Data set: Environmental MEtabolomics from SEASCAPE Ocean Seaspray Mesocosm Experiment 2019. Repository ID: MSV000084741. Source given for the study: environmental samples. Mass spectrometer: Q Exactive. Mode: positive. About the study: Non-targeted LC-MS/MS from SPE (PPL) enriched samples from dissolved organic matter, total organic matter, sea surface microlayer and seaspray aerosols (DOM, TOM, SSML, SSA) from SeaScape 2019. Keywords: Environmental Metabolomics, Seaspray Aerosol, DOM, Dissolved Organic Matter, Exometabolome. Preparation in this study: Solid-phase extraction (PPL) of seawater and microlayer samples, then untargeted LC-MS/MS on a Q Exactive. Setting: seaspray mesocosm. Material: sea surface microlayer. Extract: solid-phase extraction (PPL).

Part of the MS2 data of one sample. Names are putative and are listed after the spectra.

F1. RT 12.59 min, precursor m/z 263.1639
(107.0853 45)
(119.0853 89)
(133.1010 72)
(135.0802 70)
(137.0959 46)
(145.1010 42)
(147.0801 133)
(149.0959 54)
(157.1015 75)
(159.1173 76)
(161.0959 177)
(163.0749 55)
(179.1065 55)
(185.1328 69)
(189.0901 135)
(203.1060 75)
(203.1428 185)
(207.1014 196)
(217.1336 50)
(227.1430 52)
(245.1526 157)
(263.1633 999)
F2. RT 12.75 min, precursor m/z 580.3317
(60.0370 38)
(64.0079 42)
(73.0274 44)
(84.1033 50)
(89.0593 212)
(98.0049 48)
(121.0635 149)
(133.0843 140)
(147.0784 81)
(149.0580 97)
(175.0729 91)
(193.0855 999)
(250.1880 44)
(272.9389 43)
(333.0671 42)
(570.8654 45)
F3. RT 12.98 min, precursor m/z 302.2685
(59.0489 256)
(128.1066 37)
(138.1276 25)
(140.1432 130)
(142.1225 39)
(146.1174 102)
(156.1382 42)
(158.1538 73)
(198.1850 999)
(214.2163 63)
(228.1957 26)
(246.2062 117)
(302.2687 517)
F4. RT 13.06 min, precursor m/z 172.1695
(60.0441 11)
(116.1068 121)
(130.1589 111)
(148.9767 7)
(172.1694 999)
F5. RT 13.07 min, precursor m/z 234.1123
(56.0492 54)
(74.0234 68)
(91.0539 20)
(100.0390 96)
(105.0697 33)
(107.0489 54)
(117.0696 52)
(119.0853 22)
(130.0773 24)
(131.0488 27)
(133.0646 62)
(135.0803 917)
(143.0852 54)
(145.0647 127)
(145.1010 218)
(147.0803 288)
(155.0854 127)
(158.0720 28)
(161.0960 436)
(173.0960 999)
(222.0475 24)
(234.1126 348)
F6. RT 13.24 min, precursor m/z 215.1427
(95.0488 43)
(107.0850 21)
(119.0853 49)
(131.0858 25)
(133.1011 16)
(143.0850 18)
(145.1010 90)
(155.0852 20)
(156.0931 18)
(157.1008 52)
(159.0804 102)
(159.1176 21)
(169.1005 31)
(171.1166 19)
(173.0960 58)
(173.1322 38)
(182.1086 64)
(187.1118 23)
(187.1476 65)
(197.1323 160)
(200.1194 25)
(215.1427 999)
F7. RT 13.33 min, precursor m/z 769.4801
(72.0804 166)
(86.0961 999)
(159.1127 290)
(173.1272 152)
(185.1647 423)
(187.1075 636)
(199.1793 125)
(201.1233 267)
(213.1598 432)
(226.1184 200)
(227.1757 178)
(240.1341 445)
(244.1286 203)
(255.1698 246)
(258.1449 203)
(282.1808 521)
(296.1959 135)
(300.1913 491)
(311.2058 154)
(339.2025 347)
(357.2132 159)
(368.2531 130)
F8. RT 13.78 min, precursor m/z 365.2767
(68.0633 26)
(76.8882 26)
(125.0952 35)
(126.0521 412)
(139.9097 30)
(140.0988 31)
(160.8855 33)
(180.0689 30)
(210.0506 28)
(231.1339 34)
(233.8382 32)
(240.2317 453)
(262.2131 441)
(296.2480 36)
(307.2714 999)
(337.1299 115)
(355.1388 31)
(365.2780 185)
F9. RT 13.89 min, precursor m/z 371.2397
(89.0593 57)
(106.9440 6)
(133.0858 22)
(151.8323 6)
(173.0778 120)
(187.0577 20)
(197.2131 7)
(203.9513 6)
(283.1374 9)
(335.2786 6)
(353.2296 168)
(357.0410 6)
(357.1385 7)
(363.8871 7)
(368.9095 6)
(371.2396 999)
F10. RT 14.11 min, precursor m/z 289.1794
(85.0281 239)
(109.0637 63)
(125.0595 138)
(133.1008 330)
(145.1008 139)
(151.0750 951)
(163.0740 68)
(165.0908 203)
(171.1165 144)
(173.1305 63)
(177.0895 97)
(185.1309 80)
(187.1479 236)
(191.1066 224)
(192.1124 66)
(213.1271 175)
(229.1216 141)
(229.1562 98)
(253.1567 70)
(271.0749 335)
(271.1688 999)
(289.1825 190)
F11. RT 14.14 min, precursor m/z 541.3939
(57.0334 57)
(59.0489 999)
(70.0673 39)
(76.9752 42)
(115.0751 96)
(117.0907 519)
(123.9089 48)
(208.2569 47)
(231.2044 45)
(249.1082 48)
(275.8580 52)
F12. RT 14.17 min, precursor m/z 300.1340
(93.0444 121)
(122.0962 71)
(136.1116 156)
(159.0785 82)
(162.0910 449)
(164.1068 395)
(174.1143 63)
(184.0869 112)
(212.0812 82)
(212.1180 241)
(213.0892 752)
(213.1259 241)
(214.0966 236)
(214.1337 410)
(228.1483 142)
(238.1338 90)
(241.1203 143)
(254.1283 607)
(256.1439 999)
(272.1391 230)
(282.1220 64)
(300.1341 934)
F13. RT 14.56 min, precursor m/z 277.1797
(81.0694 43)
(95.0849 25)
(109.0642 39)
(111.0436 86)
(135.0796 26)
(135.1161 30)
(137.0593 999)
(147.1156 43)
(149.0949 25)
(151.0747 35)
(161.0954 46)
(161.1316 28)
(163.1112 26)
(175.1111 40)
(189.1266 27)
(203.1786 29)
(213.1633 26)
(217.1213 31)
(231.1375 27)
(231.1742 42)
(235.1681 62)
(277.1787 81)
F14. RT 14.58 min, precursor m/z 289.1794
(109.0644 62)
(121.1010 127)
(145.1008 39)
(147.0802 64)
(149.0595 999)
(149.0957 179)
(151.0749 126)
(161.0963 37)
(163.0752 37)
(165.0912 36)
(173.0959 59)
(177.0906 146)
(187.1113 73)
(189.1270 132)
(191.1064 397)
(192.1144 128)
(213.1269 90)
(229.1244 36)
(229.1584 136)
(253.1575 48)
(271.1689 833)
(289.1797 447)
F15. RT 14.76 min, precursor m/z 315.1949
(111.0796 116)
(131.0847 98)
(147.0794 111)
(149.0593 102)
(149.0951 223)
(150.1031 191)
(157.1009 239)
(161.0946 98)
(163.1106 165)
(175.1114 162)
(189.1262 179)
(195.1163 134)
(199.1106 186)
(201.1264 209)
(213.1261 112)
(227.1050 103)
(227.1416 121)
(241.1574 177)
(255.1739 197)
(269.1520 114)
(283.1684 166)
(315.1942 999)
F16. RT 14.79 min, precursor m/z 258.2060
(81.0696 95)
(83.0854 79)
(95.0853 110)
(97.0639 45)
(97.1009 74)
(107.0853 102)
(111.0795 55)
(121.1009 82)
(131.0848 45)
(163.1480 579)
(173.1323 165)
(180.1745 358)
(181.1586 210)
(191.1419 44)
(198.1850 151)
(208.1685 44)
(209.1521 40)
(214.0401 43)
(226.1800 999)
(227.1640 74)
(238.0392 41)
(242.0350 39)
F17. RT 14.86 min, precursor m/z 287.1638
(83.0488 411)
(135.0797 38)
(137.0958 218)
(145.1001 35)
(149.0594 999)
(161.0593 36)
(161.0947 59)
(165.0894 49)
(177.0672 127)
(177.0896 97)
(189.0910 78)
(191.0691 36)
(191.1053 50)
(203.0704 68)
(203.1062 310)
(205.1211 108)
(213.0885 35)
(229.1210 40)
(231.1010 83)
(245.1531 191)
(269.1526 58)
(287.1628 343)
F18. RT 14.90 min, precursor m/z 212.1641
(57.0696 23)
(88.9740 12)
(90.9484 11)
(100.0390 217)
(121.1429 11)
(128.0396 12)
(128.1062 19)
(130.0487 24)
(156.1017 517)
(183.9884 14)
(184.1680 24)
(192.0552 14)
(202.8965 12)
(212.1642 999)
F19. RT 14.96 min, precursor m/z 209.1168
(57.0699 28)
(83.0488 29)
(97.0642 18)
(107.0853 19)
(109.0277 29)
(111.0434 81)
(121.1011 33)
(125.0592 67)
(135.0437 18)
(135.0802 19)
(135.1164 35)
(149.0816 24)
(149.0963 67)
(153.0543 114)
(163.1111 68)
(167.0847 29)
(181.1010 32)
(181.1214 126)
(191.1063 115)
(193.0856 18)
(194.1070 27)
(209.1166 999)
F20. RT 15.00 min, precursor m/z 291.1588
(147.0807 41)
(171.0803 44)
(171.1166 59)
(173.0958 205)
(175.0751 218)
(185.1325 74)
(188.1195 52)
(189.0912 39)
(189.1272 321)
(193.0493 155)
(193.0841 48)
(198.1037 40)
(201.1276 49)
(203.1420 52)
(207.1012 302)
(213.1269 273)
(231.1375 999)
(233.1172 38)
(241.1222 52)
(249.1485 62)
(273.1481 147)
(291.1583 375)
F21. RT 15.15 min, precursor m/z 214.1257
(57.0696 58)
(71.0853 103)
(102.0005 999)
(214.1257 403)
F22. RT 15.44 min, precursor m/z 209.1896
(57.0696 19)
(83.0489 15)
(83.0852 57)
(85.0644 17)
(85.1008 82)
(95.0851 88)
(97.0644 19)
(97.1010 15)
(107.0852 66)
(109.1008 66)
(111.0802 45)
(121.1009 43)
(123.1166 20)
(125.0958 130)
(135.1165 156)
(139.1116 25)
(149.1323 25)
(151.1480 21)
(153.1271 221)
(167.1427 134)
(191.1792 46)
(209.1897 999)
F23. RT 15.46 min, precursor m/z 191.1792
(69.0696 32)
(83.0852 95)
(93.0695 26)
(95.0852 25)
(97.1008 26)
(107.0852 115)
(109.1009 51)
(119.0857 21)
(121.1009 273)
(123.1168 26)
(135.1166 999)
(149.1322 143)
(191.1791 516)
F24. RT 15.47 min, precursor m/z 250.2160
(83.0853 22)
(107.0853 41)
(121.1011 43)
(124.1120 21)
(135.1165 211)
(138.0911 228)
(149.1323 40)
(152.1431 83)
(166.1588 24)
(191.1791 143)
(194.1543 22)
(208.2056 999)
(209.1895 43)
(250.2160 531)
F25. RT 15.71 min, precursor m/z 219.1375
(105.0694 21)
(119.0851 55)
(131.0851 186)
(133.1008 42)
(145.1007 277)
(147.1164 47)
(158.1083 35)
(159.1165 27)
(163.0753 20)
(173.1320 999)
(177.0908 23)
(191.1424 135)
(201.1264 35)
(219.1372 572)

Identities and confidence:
F1 (263.1639): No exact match. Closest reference: Terrecyclic Acid, C=C1C(=O)CC2C3CCC(C(=O)O)C12CC3(C)C ([M+H]+ 249.1485), shifted by +14.0157 (+CH2). (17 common, 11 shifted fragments) Ion C16H23O3+, neutral C16H22O3. Treat the relationship as a lead only.
Assigned peaks: 263.1633: precursor; 245.1526: C16H21O2+ (H2O lost); 227.1430: C16H19O+ (2 H2O lost); 207.1014: C12H15O3+ (C4H8 lost); 203.1428: C14H19O+ (C2H4O2 lost); 189.0901: C12H13O2+ (C4H10O lost); 185.1328: C14H17+ (C2H6O3 lost); 179.1065: C11H15O2+ (C5H8O lost); 161.0959: C11H13O+ (C5H10O2 lost); 159.1173: C12H15+ (C4H8O3 lost); 157.1015: C12H13+ (C4H10O3 lost); 147.0801: C10H11O+ (C6H12O2 lost); 145.1010: C11H13+ (C5H10O3 lost); 137.0959: C9H13O+ (C7H10O2 lost); 133.1010: C10H13+ (C6H10O3 lost); 119.0853: C9H11+ (C7H12O3 lost); 107.0853: C8H11+ (C8H12O3 lost)
F2 (580.3317): Ion formula C27H50NO12+; adduct and structure open.
Assigned peaks: 193.0855: C11H13O3+; 121.0635: C8H9O+; 89.0593: C4H9O2+; 73.0274: C3H5O2+
F3 (302.2685): Ion formula C17H36NO3+; adduct and structure open. Estimated probability 0.93.
Assigned peaks: 302.2687: precursor; 246.2062: C13H28NO3+ (C4H8 lost); 214.2163: C13H28NO+ (C4H8O2 lost); 198.1850: C12H24NO+ (C5H12O2 lost); 158.1538: C9H20NO+ (C8H16O2 lost); 156.1382: C9H18NO+ (C8H18O2 lost); 146.1174: C7H16NO2+ (C10H20O lost); 140.1432: C9H18N+ (C8H18O3 lost); 59.0489: C3H7O+
F4 (172.1695): Ion C10H22NO+, likely [M+H]+ of C10H21NO; structure open. Likely class: Carboxylic acids and derivatives.
Assigned peaks: 172.1694: precursor; 130.1589: C8H20N+ (C2H2O lost); 116.1068: C6H14NO+ (C4H8 lost); 60.0441: C2H6NO+ (C8H16 lost)
Structure candidates for C10H21NO [M+H]+, most likely first: N,N-Dibutylacetamide, CCCCN(CCCC)C(C)=O (0.17); not listed (0.83)
F5 (234.1123): Level 3: related to the [M+H]+ ion of Metaxalone, Cc1cc(C)cc(OCC2CNC(=O)O2)c1, with +C (+12.0000 Da). 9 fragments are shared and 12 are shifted. That gives C13H15NO3 ([M+H]+). Treat the relationship as a lead only.
Assigned peaks: 234.1126: precursor; 173.0960: C12H13O+ (CH3NO2 lost); 161.0960: C11H13O+ (C2H3NO2 lost); 155.0854: C12H11+ (CH5NO3 lost); 147.0803: C10H11O+ (C3H5NO2 lost); 145.1010: C11H13+ (C2H3NO3 lost); 145.0647: C10H9O+ (C3H7NO2 lost); 143.0852: C11H11+ (C2H5NO3 lost); 135.0803: C9H11O+ (C4H5NO2 lost); 131.0488: C9H7O+ (C4H9NO2 lost); 119.0853: C9H11+ (C4H5NO3 lost); 117.0696: C9H9+ (C4H7NO3 lost); 107.0489: C7H7O+ (C6H9NO2 lost); 105.0697: C8H9+ (C5H7NO3 lost); 100.0390: C4H6NO2+ (C9H10O lost); 91.0539: C7H7+ (C6H9NO3 lost); 74.0234: C2H4NO2+ (C11H12O lost); 56.0492: C3H6N+ (C10H10O3 lost)
F6 (215.1427): Ion formula C15H19O+; adduct and structure open. Estimated probability 1.00.
Assigned peaks: 215.1427: precursor; 200.1194: C14H16O+•; 197.1323: C15H17+ (H2O lost); 187.1476: C14H19+ (CO lost); 187.1118: C13H15O+ (C2H4 lost); 182.1086: C14H14+•; 173.1322: C13H17+ (C2H2O lost); 173.0960: C12H13O+ (C3H6 lost); 171.1166: C13H15+ (C2H4O lost); 169.1005: C13H13+ (C2H6O lost); 159.0804: C11H11O+ (C4H8 lost); 157.1008: C12H13+ (C3H6O lost); 156.0931: C12H12+•; 155.0852: C12H11+ (C3H8O lost); 145.1010: C11H13+ (C4H6O lost); 143.0850: C11H11+ (C4H8O lost); 133.1011: C10H13+ (C5H6O lost); 131.0858: C10H11+ (C5H8O lost); 119.0853: C9H11+ (C6H8O lost); 107.0850: C8H11+ (C7H8O lost); 95.0488: C6H7O+ (C9H12 lost)
F7 (769.4801): Ion C36H65N8O10+, likely [M+H]+ of C36H64N8O10; structure open. Estimated probability 0.94.
Assigned peaks: 368.2531: C19H34N3O4+; 311.2058: C14H31O7+; 296.1959: C15H26N3O3+; 282.1808: C14H24N3O3+; 255.1698: C13H23N2O3+; 244.1286: C10H18N3O4+; 240.1341: C11H18N3O3+; 227.1757: C12H23N2O2+; 226.1184: C10H16N3O3+; 213.1598: C11H21N2O2+; 201.1233: C9H17N2O3+; 199.1793: C11H23N2O+; 187.1075: C8H15N2O3+; 185.1647: C10H21N2O+; 173.1272: C8H17N2O2+; 159.1127: C7H15N2O2+; 86.0961: C5H12N+; 72.0804: C4H10N+
F8 (365.2767): [M+Na]+ of C19H38N2O3: Lauramidopropyl betaine, CCCCCCCCCCCC(=O)NCCC[N+](C)(C)CC(=O)[O-], or an isomer much like it. Likely class: Carboxylic acids and derivatives.
Assigned peaks: 365.2780: precursor; 307.2714: C17H36N2NaO+ (C2H2O2 lost); 262.2131: C15H29NNaO+ (C4H9NO2 lost); 240.2317: C15H30NO+ (C4H8NNaO2 lost); 126.0521: C4H9NNaO2+
Structure candidates for C19H38N2O3 [M+Na]+, most likely first: Lauramidopropyl betaine, CCCCCCCCCCCC(=O)NCCC[N+](C)(C)CC(=O)[O-] (0.92); not listed (0.08)
F9 (371.2397): Ion C18H36NaO6+, likely [M+Na]+ of C18H36O6; structure open.
Assigned peaks: 371.2396: precursor; 353.2296: C18H34NaO5+ (H2O lost); 187.0577: C6H12NaO5+ (C12H24O lost); 173.0778: C6H14NaO4+ (C12H22O2 lost); 133.0858: C6H13O3+; 89.0593: C4H9O2+
F10 (289.1794): Ion formula C18H25O3+; adduct and structure open. Estimated probability 1.00.
Assigned peaks: 289.1825: precursor; 271.1688: C18H23O2+ (H2O lost); 229.1216: C15H17O2+ (C3H8O lost); 213.1271: C15H17O+ (C3H8O2 lost); 191.1066: C12H15O2+ (C6H10O lost); 187.1479: C14H19+ (C4H6O3 lost); 171.1165: C13H15+ (C5H10O3 lost); 165.0908: C10H13O2+ (C8H12O lost); 163.0740: C10H11O2+ (C8H14O lost); 151.0750: C9H11O2+ (C9H14O lost); 145.1008: C11H13+ (C7H12O3 lost); 133.1008: C10H13+ (C8H12O3 lost); 125.0595: C7H9O2+ (C11H16O lost); 109.0637: C7H9O+ (C11H16O2 lost); 85.0281: C4H5O2+
F11 (541.3939): PPG (9), CC(O)COC(C)COC(C)COC(C)COC(C)COC(C)COC(C)COC(C)COC(C)CO; C27H56O10, [M+H]+. No standard was run.
Assigned peaks: 117.0907: C6H13O2+; 115.0751: C6H11O2+; 59.0489: C3H7O+; 57.0334: C3H5O+
Structure candidates for C27H56O10 [M+H]+, most likely first: PPG (9), CC(O)COC(C)COC(C)COC(C)COC(C)COC(C)COC(C)COC(C)COC(C)CO (0.90); not listed (0.10)
F12 (300.1340): Ion C16H18N3O3+, likely [M+H]+ of C16H17N3O3; structure open. Estimated probability 0.93.
Assigned peaks: 300.1341: precursor; 282.1220: C16H16N3O2+ (H2O lost); 272.1391: C15H18N3O2+ (CO lost); 256.1439: C15H18N3O+ (CO2 lost); 254.1283: C15H16N3O+ (CH2O2 lost); 241.1203: C14H15N3O+•; 238.1338: C15H16N3+ (CH2O3 lost); 228.1483: C14H18N3+ (C2O3 lost); 214.1337: C13H16N3+ (C3H2O3 lost); 214.0966: C12H12N3O+ (C4H6O2 lost); 213.0892: C12H11N3O+•; 212.1180: C13H14N3+ (C3H4O3 lost); 212.0812: C12H10N3O+ (C4H8O2 lost); 184.0869: C11H10N3+ (C5H8O3 lost); 164.1068: C10H14NO+ (C6H4N2O2 lost); 162.0910: C10H12NO+ (C6H6N2O2 lost); 136.1116: C9H14N+ (C7H4N2O3 lost); 122.0962: C8H12N+ (C8H6N2O3 lost); 93.0444: C5H5N2+
F13 (277.1797): Ion formula C17H25O3+; adduct and structure open. Estimated probability 1.00.
Assigned peaks: 277.1787: precursor; 235.1681: C15H23O2+ (C2H2O lost); 231.1742: C16H23O+ (CH2O2 lost); 161.0954: C11H13O+ (C6H12O2 lost); 147.1156: C11H15+ (C6H10O3 lost); 137.0593: C8H9O2+ (C9H16O lost); 111.0436: C6H7O2+ (C11H18O lost); 81.0694: C6H9+ (C11H16O3 lost)
F14 (289.1794): Ion formula C18H25O3+; adduct and structure open. Estimated probability 1.00.
Assigned peaks: 289.1797: precursor; 271.1689: C18H23O2+ (H2O lost); 253.1575: C18H21O+ (2 H2O lost); 229.1584: C16H21O+ (C2H4O2 lost); 213.1269: C15H17O+ (C3H8O2 lost); 192.1144: C12H16O2+•; 191.1064: C12H15O2+ (C6H10O lost); 189.1270: C13H17O+ (C5H8O2 lost); 187.1113: C13H15O+ (C5H10O2 lost); 177.0906: C11H13O2+ (C7H12O lost); 173.0959: C12H13O+ (C6H12O2 lost); 151.0749: C9H11O2+ (C9H14O lost); 149.0957: C10H13O+ (C8H12O2 lost); 149.0595: C9H9O2+ (C9H16O lost); 147.0802: C10H11O+ (C8H14O2 lost); 121.1010: C9H13+ (C9H12O3 lost); 109.0644: C7H9O+ (C11H16O2 lost)
F15 (315.1949): Ion formula C20H27O3+; adduct and structure open.
Assigned peaks: 315.1942: precursor; 283.1684: C19H23O2+ (CH4O lost); 269.1520: C18H21O2+ (C2H6O lost); 255.1739: C18H23O+ (C2H4O2 lost); 241.1574: C17H21O+ (C3H6O2 lost); 227.1416: C16H19O+ (C4H8O2 lost); 213.1261: C15H17O+ (C5H10O2 lost); 201.1264: C14H17O+ (C6H10O2 lost); 199.1106: C14H15O+ (C6H12O2 lost); 195.1163: C15H15+ (C5H12O3 lost); 189.1262: C13H17O+ (C7H10O2 lost); 175.1114: C12H15O+ (C8H12O2 lost); 163.1106: C11H15O+ (C9H12O2 lost); 157.1009: C12H13+ (C8H14O3 lost); 150.1031: C10H14O+•; 149.0951: C10H13O+ (C10H14O2 lost); 149.0593: C9H9O2+ (C11H18O lost); 147.0794: C10H11O+ (C10H16O2 lost); 131.0847: C10H11+ (C10H16O3 lost); 111.0796: C7H11O+
F16 (258.2060): Ion C14H28NO3+, likely [M+H]+ of C14H27NO3; structure open. Estimated probability 0.99.
Assigned peaks: 227.1640: C13H23O3+ (CH5N lost); 226.1800: C13H24NO2+ (CH4O lost); 208.1685: C13H22NO+ (CH6O2 lost); 198.1850: C12H24NO+ (C2H4O2 lost); 191.1419: C13H19O+ (CH9NO2 lost); 181.1586: C12H21O+ (C2H7NO2 lost); 180.1745: C12H22N+ (C2H6O3 lost); 173.1323: C13H17+ (CH11NO3 lost); 163.1480: C12H19+ (C2H9NO3 lost); 131.0848: C10H11+ (C4H17NO3 lost); 121.1009: C9H13+ (C5H15NO3 lost); 111.0795: C7H11O+ (C7H17NO2 lost); 107.0853: C8H11+ (C6H17NO3 lost); 97.1009: C7H13+ (C7H15NO3 lost); 97.0639: C6H9O+ (C8H19NO2 lost); 95.0853: C7H11+ (C7H17NO3 lost); 83.0854: C6H11+ (C8H17NO3 lost); 81.0696: C6H9+ (C8H19NO3 lost)
Structure candidates for C14H27NO3 [M+H]+, most likely first: COC(=O)CCCCCCCCCCCC(N)=O (in silico) (0.09); 14-amino-14-oxotetradecanoic acid, NC(=O)CCCCCCCCCCCCC(=O)O (in silico) (0.03); not listed (0.88)
F17 (287.1638): Ion formula C18H23O3+; adduct and structure open.
Assigned peaks: 287.1628: precursor; 269.1526: C18H21O2+ (H2O lost); 245.1531: C16H21O2+ (C2H2O lost); 231.1010: C14H15O3+ (C4H8 lost); 229.1210: C15H17O2+ (C3H6O lost); 205.1211: C13H17O2+ (C5H6O lost); 203.1062: C13H15O2+ (C5H8O lost); 203.0704: C12H11O3+ (C6H12 lost); 191.1053: C12H15O2+ (C6H8O lost); 189.0910: C12H13O2+ (C6H10O lost); 177.0896: C11H13O2+ (C7H10O lost); 149.0594: C9H9O2+ (C9H14O lost); 137.0958: C9H13O+ (C9H10O2 lost); 83.0488: C5H7O+
F18 (212.1641): Ion formula C12H22NO2+; adduct and structure open. Estimated probability 1.00.
Assigned peaks: 212.1642: precursor; 156.1017: C8H14NO2+ (C4H8 lost); 100.0390: C4H6NO2+ (C8H16 lost); 57.0696: C4H9+ (C8H13NO2 lost)
Structure candidates, most likely first: 4-(dibutylamino)-4-oxobutanoic acid, CCCCN(CCCC)C(=O)CCC(=O)O as [M+H-H2O]+ (0.30); 1-octylpyrrolidine-2,5-dione, CCCCCCCCN1C(=O)CCC1=O as [M+H]+ (0.03); not listed (0.67)
F19 (209.1168): Ion formula C12H17O3+; adduct and structure open.
Assigned peaks: 209.1166: precursor; 193.0856: C11H13O3+ (CH4 lost); 191.1063: C12H15O2+ (H2O lost); 181.1214: C11H17O2+ (CO lost); 163.1111: C11H15O+ (CH2O2 lost); 153.0543: C8H9O3+ (C4H8 lost); 149.0963: C10H13O+ (C2H4O2 lost); 135.1164: C10H15+ (C2H2O3 lost); 135.0802: C9H11O+ (C3H6O2 lost); 135.0437: C8H7O2+ (C4H10O lost); 125.0592: C7H9O2+ (C5H8O lost); 121.1011: C9H13+ (C3H4O3 lost); 111.0434: C6H7O2+ (C6H10O lost); 109.0277: C6H5O2+ (C6H12O lost); 107.0853: C8H11+ (C4H6O3 lost); 97.0642: C6H9O+ (C6H8O2 lost); 83.0488: C5H7O+ (C7H10O2 lost); 57.0699: C4H9+ (C8H8O3 lost)
F20 (291.1588): Ion formula C17H23O4+; adduct and structure open. Estimated probability 0.99.
Assigned peaks: 291.1583: precursor; 273.1481: C17H21O3+ (H2O lost); 249.1485: C15H21O3+ (C2H2O lost); 241.1222: C16H17O2+ (CH6O2 lost); 231.1375: C15H19O2+ (C2H4O2 lost); 213.1269: C15H17O+ (C2H6O3 lost); 207.1012: C12H15O3+ (C5H8O lost); 203.1420: C14H19O+ (C3H4O3 lost); 201.1276: C14H17O+ (C3H6O3 lost); 193.0493: C10H9O4+ (C7H14 lost); 189.1272: C13H17O+ (C4H6O3 lost); 185.1325: C14H17+ (C3H6O4 lost); 175.0751: C11H11O2+ (C6H12O2 lost); 173.0958: C12H13O+ (C5H10O3 lost); 171.1166: C13H15+ (C4H8O4 lost); 171.0803: C12H11O+ (C5H12O3 lost); 147.0807: C10H11O+ (C7H12O3 lost)
F21 (214.1257): Octhilinone, CCCCCCCCn1sccc1=O; C11H19NOS, [M+H]+. No standard was run. Estimated probability 0.97.
Assigned peaks: 214.1257: precursor; 102.0005: C3H4NOS+ (C8H16 lost); 71.0853: C5H11+ from *CCCCC; 57.0696: C4H9+ from *CCCC
Structure candidates for C11H19NOS [M+H]+, most likely first: Octhilinone, CCCCCCCCn1sccc1=O (0.97); not listed (0.03)
F22 (209.1896): Ion formula C14H25O+; adduct and structure open. Estimated probability 1.00.
Assigned peaks: 209.1897: precursor; 191.1792: C14H23+ (H2O lost); 167.1427: C11H19O+ (C3H6 lost); 153.1271: C10H17O+ (C4H8 lost); 151.1480: C11H19+ (C3H6O lost); 149.1323: C11H17+ (C3H8O lost); 139.1116: C9H15O+ (C5H10 lost); 135.1165: C10H15+ (C4H10O lost); 125.0958: C8H13O+ (C6H12 lost); 123.1166: C9H15+ (C5H10O lost); 121.1009: C9H13+ (C5H12O lost); 111.0802: C7H11O+ (C7H14 lost); 109.1008: C8H13+ (C6H12O lost); 107.0852: C8H11+ (C6H14O lost); 97.1010: C7H13+ (C7H12O lost); 97.0644: C6H9O+ (C8H16 lost); 95.0851: C7H11+ (C7H14O lost); 85.1008: C6H13+ (C8H12O lost); 85.0644: C5H9O+ (C9H16 lost); 83.0852: C6H11+ (C8H14O lost); 83.0489: C5H7O+ (C9H18 lost); 57.0696: C4H9+ (C10H16O lost)
Structure candidates for C14H26O2 [M+H-H2O]+, most likely first: 2,4,7,9-Tetramethyl-5-decyne-4,7-diol, CC(C)CC(C)(O)C#CC(C)(O)CC(C)C (0.30); not listed (0.70)
F23 (191.1792): Ion formula C14H23+; adduct and structure open. Estimated probability 1.00.
Assigned peaks: 191.1791: precursor; 149.1322: C11H17+ (C3H6 lost); 135.1166: C10H15+ (C4H8 lost); 121.1009: C9H13+ (C5H10 lost); 109.1009: C8H13+ (C6H10 lost); 107.0852: C8H11+ (C6H12 lost); 83.0852: C6H11+ (C8H12 lost)
F24 (250.2160): Ion formula C16H28NO+; adduct and structure open. Estimated probability 0.99.
Assigned peaks: 250.2160: precursor; 209.1895: C14H25O+ (C2H3N lost); 208.2056: C14H26N+ (C2H2O lost); 191.1791: C14H23+ (C2H5NO lost); 152.1431: C10H18N+ (C6H10O lost); 149.1323: C11H17+ (C5H11NO lost); 138.0911: C8H12NO+ (C8H16 lost); 135.1165: C10H15+ (C6H13NO lost); 121.1011: C9H13+ (C7H15NO lost); 107.0853: C8H11+ (C8H17NO lost)
F25 (219.1375): Ion formula C14H19O2+; adduct and structure open.
Assigned peaks: 219.1372: precursor; 191.1424: C13H19O+ (CO lost); 173.1320: C13H17+ (CH2O2 lost); 147.1164: C11H15+ (C3H4O2 lost); 145.1007: C11H13+ (C3H6O2 lost); 133.1008: C10H13+ (C4H6O2 lost); 131.0851: C10H11+ (C4H8O2 lost); 119.0851: C9H11+ (C5H8O2 lost)
